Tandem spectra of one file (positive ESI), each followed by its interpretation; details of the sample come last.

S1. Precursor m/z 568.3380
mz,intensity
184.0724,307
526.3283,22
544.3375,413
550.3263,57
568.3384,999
Level 3: LPC 22:6 | C30H50NO7P | [M+H]+. Double-bond position and branching are not determined. Elutes at 1.2 min.
Annotated peaks: m/z 184.0724 C5H15NO4P+; m/z 526.3283 C28H49NO6P+ (loss of C2H2O); m/z 550.3263 C30H49NO6P+ (loss of H2O); m/z 568.3384 precursor

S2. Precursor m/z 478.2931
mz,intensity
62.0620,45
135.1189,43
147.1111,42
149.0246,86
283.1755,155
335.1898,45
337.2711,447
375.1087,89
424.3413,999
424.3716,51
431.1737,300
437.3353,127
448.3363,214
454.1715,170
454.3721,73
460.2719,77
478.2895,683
Fragments are those of a lysophosphatidylethanolamine. Mass fits LPE 18:2, C23H44NO7P, as [M+H]+. Elutes at 1.3 min.

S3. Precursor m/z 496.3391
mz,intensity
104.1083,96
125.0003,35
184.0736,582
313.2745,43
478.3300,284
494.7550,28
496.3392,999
LPC 16:0, C24H50NO7P, [M+H]+; lysophosphatidylcholine by its class-specific fragments. Elutes at 1.6 min.
Annotated peaks: m/z 125.0003 C2H6O4P+; m/z 184.0736 C5H15NO4P+; m/z 313.2745 C19H37O3+ (loss of C5H14NO4P); m/z 478.3300 C24H49NO6P+ (loss of H2O); m/z 496.3392 precursor

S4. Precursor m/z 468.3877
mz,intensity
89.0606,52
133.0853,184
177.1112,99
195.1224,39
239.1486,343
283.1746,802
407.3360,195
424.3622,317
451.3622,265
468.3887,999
C24H54NO7+; most likely C24H50O7 as [M+NH4]+. No structure assigned. Likely class: Organooxygen compounds. Elutes at 1.8 min.
Ranked candidates for C24H50O7 [M+NH4]+: Hexaethylene glycol monododecyl ether, CCCCCCCCCCCCOCCOCCOCCOCCOCCOCCO, p=45%; CCCCCCCCCCC(C)OCCOCCOCCOCCOCCOCCO (in silico), p=4%; CCCCCCCC(CCCC)OCCOCCOCCOCCOCCOCCO, p=3%; none of these, p=48%
Annotated peaks: m/z 195.1224 C8H19O5+; m/z 239.1486 C10H23O6+; m/z 283.1746 C12H27O7+ (loss of C12H27N); m/z 407.3360 C22H47O6+ (loss of C2H7NO); m/z 451.3622 C24H51O7+ (loss of NH3); m/z 468.3887 precursor

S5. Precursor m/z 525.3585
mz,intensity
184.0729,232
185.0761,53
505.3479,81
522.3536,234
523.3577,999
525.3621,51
Unknown. Elutes at 1.9 min.

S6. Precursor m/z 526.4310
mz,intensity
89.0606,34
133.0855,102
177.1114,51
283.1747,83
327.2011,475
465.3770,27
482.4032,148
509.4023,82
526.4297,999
C27H60NO8+; most likely C27H56O8 as [M+NH4]+. No structure assigned. Likely class: Organooxygen compounds. Elutes at 2.0 min.
Annotated peaks: m/z 283.1747 C12H27O7+; m/z 327.2011 C14H31O8+ (loss of C13H29N); m/z 465.3770 C25H53O7+ (loss of C2H7NO); m/z 509.4023 C27H57O8+ (loss of NH3); m/z 526.4297 precursor

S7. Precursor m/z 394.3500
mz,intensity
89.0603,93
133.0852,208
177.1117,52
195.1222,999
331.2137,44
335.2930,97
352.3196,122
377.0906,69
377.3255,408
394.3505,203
C21H48NO5+; most likely C21H44O5 as [M+NH4]+. No structure assigned. Likely class: Organooxygen compounds. Elutes at 2.2 min.
Ranked candidates for C21H44O5 [M+NH4]+: 2-[2-[2-(2-tridecoxyethoxy)ethoxy]ethoxy]ethanol, CCCCCCCCCCCCCOCCOCCOCCOCCO, p=26%; 2-[2-[2-[2-(11-methyldodecoxy)ethoxy]ethoxy]ethoxy]ethanol, CC(C)CCCCCCCCCCOCCOCCOCCOCCO, p=3%; none of these, p=71%
Annotated peaks: m/z 195.1222 C8H19O5+ (loss of C13H29N); m/z 377.3255 C21H45O5+ (loss of NH3); m/z 394.3505 precursor

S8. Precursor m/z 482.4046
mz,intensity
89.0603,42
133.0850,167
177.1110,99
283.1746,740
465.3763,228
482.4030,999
C25H56NO7+; most likely C25H52O7 as [M+NH4]+. No structure assigned. Likely class: Organooxygen compounds. Elutes at 2.2 min.
Ranked candidates for C25H52O7 [M+NH4]+: CCCCCCCCCCCCCOCCOCCOCCOCCOCCOCCO, p=22%; CCCCCCCCCCCC(C)OCCOCCOCCOCCOCCOCCO (in silico), p=10%; none of these, p=68%
Annotated peaks: m/z 283.1746 C12H27O7+ (loss of C13H29N); m/z 465.3763 C25H53O7+ (loss of NH3); m/z 482.4030 precursor

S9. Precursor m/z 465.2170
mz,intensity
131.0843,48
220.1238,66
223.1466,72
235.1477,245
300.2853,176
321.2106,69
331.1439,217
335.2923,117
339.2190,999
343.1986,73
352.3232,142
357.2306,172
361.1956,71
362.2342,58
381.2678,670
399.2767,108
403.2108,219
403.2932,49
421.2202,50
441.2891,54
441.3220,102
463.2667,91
Unassigned. Elutes at 2.4 min.

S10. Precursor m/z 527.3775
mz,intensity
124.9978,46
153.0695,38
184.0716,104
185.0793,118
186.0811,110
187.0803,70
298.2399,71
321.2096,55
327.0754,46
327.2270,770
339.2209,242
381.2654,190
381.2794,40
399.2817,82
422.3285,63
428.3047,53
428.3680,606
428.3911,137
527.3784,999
No confident match or formula. Elutes at 2.5 min.

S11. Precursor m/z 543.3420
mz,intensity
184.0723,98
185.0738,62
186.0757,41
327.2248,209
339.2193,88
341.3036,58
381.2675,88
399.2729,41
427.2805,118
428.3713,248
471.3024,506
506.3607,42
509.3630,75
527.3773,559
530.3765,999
Unassigned. Elutes at 2.5 min.

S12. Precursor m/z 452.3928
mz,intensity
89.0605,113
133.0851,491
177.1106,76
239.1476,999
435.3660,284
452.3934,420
C24H54NO6+; most likely C24H50O6 as [M+NH4]+. No structure assigned. Likely class: Organooxygen compounds. Elutes at 2.5 min.
Ranked candidates for C24H50O6 [M+NH4]+: CCCCCCCCCCCCCCOCCOCCOCCOCCOCCO, p=43%; CCCCCCCCCCCCC(C)OCCOCCOCCOCCOCCO (in silico), p=5%; none of these, p=52%
Annotated peaks: m/z 239.1476 C10H23O6+; m/z 435.3660 C24H51O6+ (loss of NH3); m/z 452.3934 precursor

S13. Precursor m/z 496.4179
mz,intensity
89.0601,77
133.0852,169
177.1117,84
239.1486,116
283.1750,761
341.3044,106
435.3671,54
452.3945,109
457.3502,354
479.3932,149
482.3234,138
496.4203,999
C26H58NO7+; most likely C26H54O7 as [M+NH4]+. No structure assigned. Likely class: Organooxygen compounds. Elutes at 2.5 min.
Ranked candidates for C26H54O7 [M+NH4]+: 3,6,9,12,15,18-Hexaoxadotriacontan-1-ol, CCCCCCCCCCCCCCOCCOCCOCCOCCOCCOCCO, p=30%; CCCCCCCCCCCCC(C)OCCOCCOCCOCCOCCOCCO (in silico), p=7%; none of these, p=63%
Annotated peaks: m/z 239.1486 C10H23O6+; m/z 283.1750 C12H27O7+; m/z 435.3671 C24H51O6+ (loss of C2H7NO); m/z 479.3932 C26H55O7+ (loss of NH3); m/z 496.4203 precursor

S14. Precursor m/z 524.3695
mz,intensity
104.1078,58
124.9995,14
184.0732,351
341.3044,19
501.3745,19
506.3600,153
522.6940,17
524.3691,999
Level 3: LPC 18:0 | C26H54NO7P | [M+H]+. Elutes at 2.5 min.
Annotated peaks: m/z 104.1078 C5H14NO+; m/z 124.9995 C2H6O4P+; m/z 184.0732 C5H15NO4P+; m/z 341.3044 C21H41O3+ (loss of C5H14NO4P); m/z 506.3600 C26H53NO6P+ (loss of H2O); m/z 524.3691 precursor

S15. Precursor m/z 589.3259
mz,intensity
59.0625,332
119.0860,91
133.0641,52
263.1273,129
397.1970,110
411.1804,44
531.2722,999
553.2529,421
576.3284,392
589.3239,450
Unknown. Elutes at 2.8 min.

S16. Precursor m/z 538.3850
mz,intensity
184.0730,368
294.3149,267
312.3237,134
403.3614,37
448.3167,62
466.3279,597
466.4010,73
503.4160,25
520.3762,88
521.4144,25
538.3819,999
[M+H]+ of LPC 19:0, C27H56NO7P (rule-based lipid annotation). Elutes at 2.9 min.
Annotated peaks: m/z 184.0730 C5H15NO4P+; m/z 294.3149 C20H40N+; m/z 448.3167 C23H47NO5P+ (loss of C4H10O2); m/z 466.3279 C23H49NO6P+ (loss of C4H8O); m/z 466.4010 C25H57NO4P+ (loss of C2O3); m/z 520.3762 C27H55NO6P+ (loss of H2O); m/z 538.3819 precursor

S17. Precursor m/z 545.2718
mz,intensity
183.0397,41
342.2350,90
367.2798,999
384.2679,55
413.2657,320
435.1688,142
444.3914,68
No annotation. Elutes at 3.1 min.

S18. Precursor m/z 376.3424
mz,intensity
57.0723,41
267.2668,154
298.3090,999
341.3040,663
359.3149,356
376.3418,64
The ion is C21H46NO4+. Likely class: Glycerolipids. Elutes at 3.7 min.
Annotated peaks: m/z 267.2668 C18H35O+ (loss of C3H11NO3); m/z 298.3090 C19H40NO+ (loss of C2H6O3); m/z 341.3040 C21H41O3+ (loss of H2O + NH3); m/z 359.3149 C21H43O4+ (loss of NH3); m/z 376.3418 precursor

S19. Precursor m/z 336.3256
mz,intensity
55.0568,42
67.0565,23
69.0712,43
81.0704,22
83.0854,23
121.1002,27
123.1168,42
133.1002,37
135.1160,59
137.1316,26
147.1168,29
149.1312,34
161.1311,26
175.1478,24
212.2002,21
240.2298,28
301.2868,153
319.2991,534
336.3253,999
The ion is C22H42NO+. Elutes at 3.9 min.
Annotated peaks: m/z 81.0704 C6H9+; m/z 83.0854 C6H11+; m/z 121.1002 C9H13+; m/z 123.1168 C9H15+; m/z 133.1002 C10H13+; m/z 135.1160 C10H15+; m/z 137.1316 C10H17+ (loss of C12H25NO); m/z 147.1168 C11H15+ (loss of C11H27NO); m/z 175.1478 C13H19+ (loss of C9H23NO); m/z 212.2002 C13H26NO+ (loss of C9H16); m/z 301.2868 C22H37+ (loss of H2O + NH3); m/z 319.2991 C22H39O+ (loss of NH3); m/z 336.3253 precursor

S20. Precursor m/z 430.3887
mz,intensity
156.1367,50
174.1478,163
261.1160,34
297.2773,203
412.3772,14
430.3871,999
C25H52NO4+; most likely C25H51NO4 as [M+H]+. No structure assigned. Likely class: Fatty Acyls. Elutes at 4.1 min.
Ranked candidates for C25H51NO4 [M+H]+: CCCCCCCCCCCCCCCC(=O)OC(C)CN(CC(C)O)CC(C)O (in silico), p=17%; none of these, p=83%
Annotated peaks: m/z 174.1478 C9H20NO2+; m/z 297.2773 C19H37O2+ (loss of C6H15NO2); m/z 412.3772 C25H50NO3+ (loss of H2O); m/z 430.3871 precursor

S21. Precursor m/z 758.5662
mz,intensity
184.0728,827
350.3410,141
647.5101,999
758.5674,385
phosphatidylcholine; PC 34:2; C42H80NO8P; [M+H]+. Elutes at 4.4 min.
Annotated peaks: m/z 184.0728 C5H15NO4P+; m/z 350.3410 C23H44NO+; m/z 758.5674 precursor

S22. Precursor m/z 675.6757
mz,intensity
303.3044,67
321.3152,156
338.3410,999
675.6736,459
The ion is C44H87N2O2+. Likely class: Fatty Acyls. Elutes at 4.5 min.
Annotated peaks: m/z 303.3044 C22H39+; m/z 321.3152 C22H41O+; m/z 338.3410 C22H44NO+; m/z 675.6736 precursor

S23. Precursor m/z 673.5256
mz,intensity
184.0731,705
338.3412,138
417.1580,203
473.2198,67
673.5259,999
Level 3: SM 32:2;O2 | C37H73N2O6P | [M+H]+. Elutes at 4.6 min.
Annotated peaks: m/z 184.0731 C5H15NO4P+; m/z 338.3412 C22H44NO+; m/z 673.5259 precursor

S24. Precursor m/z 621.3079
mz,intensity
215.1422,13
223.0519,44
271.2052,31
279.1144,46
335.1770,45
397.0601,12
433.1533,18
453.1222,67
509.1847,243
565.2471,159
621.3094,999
C33H51O7P2+; most likely C33H50O7P2 as [M+H]+. No structure assigned. Likely class: Benzene and substituted derivatives. Elutes at 4.6 min.
Ranked candidates for C33H50O7P2 [M+H]+: CC(C)(C)c1ccc(OP2OCC3(CO2)COP(=O)(Oc2ccc(C(C)(C)C)cc2C(C)(C)C)OC3)c(C(C)(C)C)c1, p=30%; CC(C)(C)c1ccc(OP2(=O)OCC3(CO2)COP(=O)(c2ccc(C(C)(C)C)cc2C(C)(C)C)OC3)c(C(C)(C)C)c1 (in silico), p=4%; none of these, p=66%
Annotated peaks: m/z 215.1422 C15H19O+; m/z 223.0519 C11H12O3P+; m/z 271.2052 C19H27O+; m/z 279.1144 C15H20O3P+; m/z 397.0601 C17H19O7P2+; m/z 433.1533 C19H31O7P2+ (loss of C14H20); m/z 453.1222 C21H27O7P2+ (loss of C12H24); m/z 509.1847 C25H35O7P2+ (loss of C8H16); m/z 565.2471 C29H43O7P2+ (loss of C4H8); m/z 621.3094 precursor

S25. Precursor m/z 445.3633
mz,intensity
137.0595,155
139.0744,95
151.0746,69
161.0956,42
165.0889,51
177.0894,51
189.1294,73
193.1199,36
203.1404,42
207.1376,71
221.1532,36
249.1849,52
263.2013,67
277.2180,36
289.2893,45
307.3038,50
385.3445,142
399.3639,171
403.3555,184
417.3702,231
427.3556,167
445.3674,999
The ion is C29H49O3+. Likely class: Prenol lipids. Elutes at 5.0 min.
Ranked candidates for C29H48O3 [M+H]+: CC(=O)Oc1cc(C)c2c(c1)CCC(C)(CCCC(C)CCCC(C)CCCC(C)C)O2, p=17%; CC(=CCC1=C(C)C(=O)C2(C)OC2(C)C1=O)CCCC(C)CCCC(C)CCCC(C)C, p=5%; Cc1c(C)c2c(c(C)c1O)CC(=O)C(C)(CCCC(C)CCCC(C)CCCC(C)C)O2, p=3%; none of these, p=75%
Annotated peaks: m/z 137.0595 C8H9O2+; m/z 139.0744 C8H11O2+; m/z 151.0746 C9H11O2+; m/z 161.0956 C11H13O+; m/z 207.1376 C13H19O2+; m/z 221.1532 C14H21O2+; m/z 249.1849 C16H25O2+ (loss of C13H24O); m/z 263.2013 C17H27O2+ (loss of C12H22O); m/z 277.2180 C18H29O2+ (loss of C11H20O); m/z 289.2893 C21H37+ (loss of C8H12O3); m/z 385.3445 C27H45O+ (loss of C2H4O2); m/z 399.3639 C28H47O+ (loss of CH2O2); m/z 403.3555 C27H47O2+ (loss of C2H2O); m/z 417.3702 C28H49O2+ (loss of CO); m/z 427.3556 C29H47O2+ (loss of H2O); m/z 445.3674 precursor

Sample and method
Organism or sample type: Homo sapiens
Material: plasma
Dataset: Metabolomics Workbench ST000668 - GNPS - Diet manipulation on the lipidome
Keywords: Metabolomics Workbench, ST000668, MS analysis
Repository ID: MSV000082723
